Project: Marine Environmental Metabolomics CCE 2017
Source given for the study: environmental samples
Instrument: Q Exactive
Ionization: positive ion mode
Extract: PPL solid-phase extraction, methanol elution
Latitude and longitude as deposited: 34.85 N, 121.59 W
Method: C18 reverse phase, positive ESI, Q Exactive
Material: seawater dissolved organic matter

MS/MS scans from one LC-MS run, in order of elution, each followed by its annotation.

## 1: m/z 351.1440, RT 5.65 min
157.1011|290 227.1072|371 [C15H15O2+]
259.1324|406 [C16H19O3+] 287.1280|495 [C17H19O4+]
287.1638|356 305.1381|434 [C17H21O5+]
315.1584|321 333.1336|543 [C18H21O6+]
333.1707|320 351.1447|999 [precursor]
Annotation: The ion is C18H23O7+.

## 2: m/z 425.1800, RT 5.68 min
227.1080|736 269.1174|707
273.1123|822 [C16H17O4+] 315.1230|759 [C18H19O5+]
329.1389|947 [C19H21O5+] 343.1552|761 [C20H23O5+]
347.1502|833 [C19H23O6+] 361.1660|957 [C20H25O6+]
389.1599|999 [C21H25O7+] 407.1768|807
Annotation: The ion is C21H29O9+.

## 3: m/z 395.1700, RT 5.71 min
229.1220|478 [C15H17O2+] 271.1327|527 [C17H19O3+]
285.1486|454 [C18H21O3+] 313.1429|553 [C19H21O4+]
317.1389|491 [C18H21O5+] 331.1543|842 [C19H23O5+]
349.1652|537 [C19H25O6+] 359.1489|683 [C20H23O6+]
377.1599|803 [C20H25O7+] 395.1705|999 [precursor]
Annotation: Likely formula C20H26O8 ([M+H]+, ion C20H27O8+).

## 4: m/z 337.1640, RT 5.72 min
173.0967|416 [C12H13O+] 231.1020|444 [C14H15O3+]
231.1381|442 [C15H19O2+] 245.1533|425 [C16H21O2+]
259.1324|427 [C16H19O3+] 273.1486|828 [C17H21O3+]
291.1591|509 [C17H23O4+] 301.1432|515 [C18H21O4+]
319.1543|969 [C18H23O5+] 337.1649|999 [precursor]
Annotation: The ion is C18H25O6+.

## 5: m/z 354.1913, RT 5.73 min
80.0498|209 [C5H6N+] 88.0394|376 [C3H6NO2+]
95.0856|283 [C7H11+] 202.1223|240 [C13H16NO+]
234.1492|166 [C14H20NO2+] 262.1078|208
262.1440|224 [C15H20NO3+] 294.1696|626 [C16H24NO4+]
337.1652|172 [C18H25O6+] 354.1916|999 [precursor]
Annotation: The ion is C18H28NO6+.

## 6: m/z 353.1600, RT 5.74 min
215.1068|519 [C14H15O2+] 229.1222|534 [C15H17O2+]
243.1383|486 [C16H19O2+] 271.1326|545 [C17H19O3+]
275.1278|643 [C16H19O4+] 289.1433|886 [C17H21O4+]
307.1540|520 [C17H23O5+] 317.1383|571 [C18H21O5+]
335.1488|856 [C18H23O6+] 353.1596|999 [precursor]
Annotation: Likely formula C18H24O7 ([M+H]+, ion C18H25O7+).

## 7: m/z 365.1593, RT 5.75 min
241.1227|386 [C16H17O2+] 255.1384|324 [C17H19O2+]
259.1325|353 [C16H19O3+] 283.1326|336 [C18H19O3+]
287.1281|312 [C17H19O4+] 301.1434|653 [C18H21O4+]
319.1544|444 [C18H23O5+] 329.1386|421 [C19H21O5+]
347.1500|565 [C19H23O6+] 365.1606|999 [precursor]
Annotation: The ion is C19H25O7+.

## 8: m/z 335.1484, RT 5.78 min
187.1121|228 [C13H15O+] 229.1219|288 [C15H17O2+]
243.1378|322 [C16H19O2+] 257.1258|281
271.1333|344 [C17H19O3+] 289.1436|382 [C17H21O4+]
303.1310|262 317.1391|458 [C18H21O5+]
317.1752|305 335.1492|999 [precursor]
Annotation: The ion is C18H23O6+.
